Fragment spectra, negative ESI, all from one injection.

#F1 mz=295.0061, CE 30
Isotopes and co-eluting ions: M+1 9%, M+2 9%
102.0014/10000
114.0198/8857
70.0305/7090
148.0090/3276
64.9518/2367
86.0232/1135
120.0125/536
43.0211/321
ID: Likely formula C8H12N2O6S2 ([M-H]-, ion C8H11N2O6S2-). Estimated probability 0.99. It comes off at 347 s.
Fragment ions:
64.9518: HS2-
70.0305: C3H4NO-
86.0232: C3H4NO2-
102.0014: C3H4NOS-
114.0198: C4H4NO3-
120.0125: C3H6NO2S-
Chance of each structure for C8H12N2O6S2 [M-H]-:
O=CNC(CSSCC(NC=O)C(=O)O)C(=O)O, p=0.48
O=CNC(CSSCC(C=O)NC(=O)O)C(=O)O, p=0.12
NC(CSSCC(C(=O)O)N(C=O)C=O)C(=O)O, p=0.06
other, p=0.34

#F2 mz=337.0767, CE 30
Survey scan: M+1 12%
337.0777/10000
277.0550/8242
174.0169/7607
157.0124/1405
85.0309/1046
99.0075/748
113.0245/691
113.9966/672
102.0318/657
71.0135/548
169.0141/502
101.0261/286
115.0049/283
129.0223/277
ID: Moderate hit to ascorbyl glucoside, C1(O)C(CO)OC(OC2=C(O)C(C(O)CO)OC2=O)C(O)C1O; C12H18O11 as [M-H]-. The formula is firmer than the structure. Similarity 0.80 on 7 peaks. It comes off at 347 s.
Fragment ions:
71.0135: C3H3O2-
99.0075: C4H3O3-
113.0245: C5H5O3-
157.0124: C6H5O5-
277.0550: C10H13O9- loss of C2H4O2
337.0777: precursor

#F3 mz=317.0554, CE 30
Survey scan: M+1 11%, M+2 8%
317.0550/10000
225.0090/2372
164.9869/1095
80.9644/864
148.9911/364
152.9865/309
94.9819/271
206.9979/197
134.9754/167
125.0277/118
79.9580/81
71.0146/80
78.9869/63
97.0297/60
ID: Likely formula C9H18O10S ([M-H]-, ion C9H17O10S-). Estimated probability 0.99. It comes off at 348 s.
Fragment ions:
80.9644: HO3S-
94.9819: CH3O3S-
125.0277: C3H9O3S-
134.9754: C3H3O4S-
148.9911: C4H5O4S-
152.9865: C3H5O5S-
164.9869: C4H5O5S-
206.9979: C6H7O6S-
225.0090: C6H9O7S- loss of C3H8O3
317.0550: precursor
Chance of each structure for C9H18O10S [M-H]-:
O=S(=O)(O)CC1OC(OCC(O)CO)C(O)C(O)C1O, p=0.44
O=S(=O)(O)CC1OC(OC(CO)CO)C(O)C(O)C1O, p=0.19
other, p=0.37

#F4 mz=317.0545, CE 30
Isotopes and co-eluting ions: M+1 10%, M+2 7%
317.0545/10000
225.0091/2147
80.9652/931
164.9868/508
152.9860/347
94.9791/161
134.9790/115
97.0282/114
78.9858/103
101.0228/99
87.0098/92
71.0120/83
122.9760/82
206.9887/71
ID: Likely formula C9H18O10S ([M-H]-, ion C9H17O10S-). Estimated probability 0.97. It comes off at 353 s.
Fragment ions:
78.9858: CH3O2S-
80.9652: HO3S-
87.0098: C3H3O3-
94.9791: CH3O3S-
97.0282: C5H5O2-
101.0228: C4H5O3-
152.9860: C3H5O5S-
164.9868: C4H5O5S-
225.0091: C6H9O7S- loss of C3H8O3
317.0545: precursor
Chance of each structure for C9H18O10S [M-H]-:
O=S(=O)(O)CC1OC(OCC(O)CO)C(O)C(O)C1O, p=0.44
O=S(=O)(O)CC1OC(OC(CO)CO)C(O)C(O)C1O, p=0.19
other, p=0.37

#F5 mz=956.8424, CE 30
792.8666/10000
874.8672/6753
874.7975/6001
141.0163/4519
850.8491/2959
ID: Not annotated. It comes off at 364 s.

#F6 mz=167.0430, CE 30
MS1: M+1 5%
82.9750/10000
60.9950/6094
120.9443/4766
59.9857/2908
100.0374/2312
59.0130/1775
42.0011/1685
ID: Ion formula C5H8N2NaO3-; adduct and structure open. This ion alone may not settle the call. Estimated probability 0.90. It comes off at 366 s.
Fragment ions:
59.0130: C2H3O2-
82.9750: CNaO3- loss of C4H8N2
100.0374: C2H7NNaO2- loss of C3HNO

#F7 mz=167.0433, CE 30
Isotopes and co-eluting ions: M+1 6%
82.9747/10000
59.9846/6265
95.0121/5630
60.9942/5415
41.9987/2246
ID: Ion formula C5H8N2NaO3-; adduct and structure open. This ion alone may not settle the call. Estimated probability 0.95. It comes off at 370 s.
Fragment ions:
41.9987: CNO-
60.9942: CHO3-
82.9747: CNaO3- loss of C4H8N2

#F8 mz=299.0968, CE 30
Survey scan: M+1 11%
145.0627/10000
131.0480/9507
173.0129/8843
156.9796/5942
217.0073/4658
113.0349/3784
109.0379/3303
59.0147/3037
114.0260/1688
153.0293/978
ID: Unknown. It comes off at 370 s.

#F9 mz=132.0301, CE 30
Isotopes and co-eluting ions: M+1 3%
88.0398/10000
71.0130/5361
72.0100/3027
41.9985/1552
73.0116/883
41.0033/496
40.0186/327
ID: Ion formula C4H6NO4-; adduct and structure open. Likely class: Carboxylic acids and derivatives. Estimated probability 1.00. It comes off at 387 s.
Fragment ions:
41.0033: C2HO- loss of C2H5NO3
41.9985: CNO- loss of C3H6O3
71.0130: C3H3O2- loss of CH3NO2
72.0100: C2H2NO2- loss of C2H4O2
88.0398: C3H6NO2- loss of CO2

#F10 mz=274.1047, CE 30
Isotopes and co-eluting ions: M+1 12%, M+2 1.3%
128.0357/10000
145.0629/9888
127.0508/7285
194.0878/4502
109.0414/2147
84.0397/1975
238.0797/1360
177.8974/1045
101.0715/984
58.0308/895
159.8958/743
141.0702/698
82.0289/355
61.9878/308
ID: Ion formula C10H16N3O6-; adduct and structure open. Likely class: Carboxylic acids and derivatives. Estimated probability 1.00. It comes off at 413 s.
Fragment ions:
58.0308: C2H4NO-
101.0715: C4H9N2O-
109.0414: C5H5N2O-
127.0508: C5H7N2O2-
128.0357: C5H6NO3-
145.0629: C5H9N2O3-

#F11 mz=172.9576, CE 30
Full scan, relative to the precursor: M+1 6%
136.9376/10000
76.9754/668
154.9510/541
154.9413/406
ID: Unassigned. It comes off at 417 s.

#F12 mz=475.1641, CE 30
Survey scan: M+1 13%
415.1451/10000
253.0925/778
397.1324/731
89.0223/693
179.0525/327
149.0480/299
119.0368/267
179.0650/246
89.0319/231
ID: Likely formula C15H28O13 ([M+CH3COO]-, ion C17H31O15-). Estimated probability 0.95. It comes off at 417 s.
Fragment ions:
253.0925: C9H17O8-
397.1324: C15H25O12- loss of C2H6O3
415.1451: C15H27O13- loss of C2H4O2
Chance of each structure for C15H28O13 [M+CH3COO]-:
OCC1OC(OCC(O)COC2OC(CO)C(O)C(O)C2O)C(O)C(O)C1O, p=0.08
OCC(O)C(O)C1OC(CO)C(OC2OC(CO)C(O)C(O)C2O)C(O)C1O, p=0.03
other, p=0.89

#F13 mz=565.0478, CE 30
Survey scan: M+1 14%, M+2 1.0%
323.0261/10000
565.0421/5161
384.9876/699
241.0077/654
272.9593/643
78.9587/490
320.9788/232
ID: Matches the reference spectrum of Uridine diphosphate glucose. Formula C15H24N2O17P2, ion [M-H]-, structure O=c1ccn(C2OC(COP(=O)(O)OP(=O)(O)OC3OC(CO)C(O)C(O)C3O)C(O)C2O)c(=O)[nH]1. A positional isomer or stereoisomer could give the same spectrum. It comes off at 426 s.
Fragment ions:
78.9587: O3P-
565.0421: precursor

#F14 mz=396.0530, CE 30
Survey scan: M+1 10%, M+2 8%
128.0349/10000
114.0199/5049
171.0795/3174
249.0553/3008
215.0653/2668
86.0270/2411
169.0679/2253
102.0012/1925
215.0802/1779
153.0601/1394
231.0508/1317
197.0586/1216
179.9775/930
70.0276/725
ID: Likely formula C12H19N3O8S2 ([M-H]-, ion C12H18N3O8S2-). Estimated probability 0.97. It comes off at 426 s.
Fragment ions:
102.0012: C3H4NOS-
114.0199: C4H4NO3-
128.0349: C5H6NO3-
153.0601: C5H13O3S-
169.0679: C9H13OS-
197.0586: C5H13N2O4S-
249.0553: C8H13N2O5S-
Chance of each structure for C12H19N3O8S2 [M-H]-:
NC(CCC(=O)NC(CSSCC(NC=O)C(=O)O)C(=O)O)C(=O)O (in silico), p=0.16
other, p=0.84

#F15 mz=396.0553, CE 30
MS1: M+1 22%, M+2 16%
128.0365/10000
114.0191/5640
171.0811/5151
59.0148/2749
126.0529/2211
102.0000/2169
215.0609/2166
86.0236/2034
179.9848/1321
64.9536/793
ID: Likely formula C12H19N3O8S2 ([M-H]-, ion C12H18N3O8S2-). Estimated probability 0.97. It comes off at 429 s.
Fragment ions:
59.0148: C2H3O2-
64.9536: HS2-
86.0236: C3H4NO2-
114.0191: C4H4NO3-
128.0365: C5H6NO3-
Chance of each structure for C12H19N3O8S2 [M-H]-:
NC(CCC(=O)NC(CSSCC(NC=O)C(=O)O)C(=O)O)C(=O)O (in silico), p=0.16
other, p=0.84

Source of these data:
MS platform: ABI Sciex 6600 TripleTOF
Sample: run type: pooled QC; method: HILIC, negative mode; chromatography: HILIC; ACQUITY UPLC BEH Amide (100 x 2.1mm,1.7um); material: Holobiont; sample source: holobiont
Title: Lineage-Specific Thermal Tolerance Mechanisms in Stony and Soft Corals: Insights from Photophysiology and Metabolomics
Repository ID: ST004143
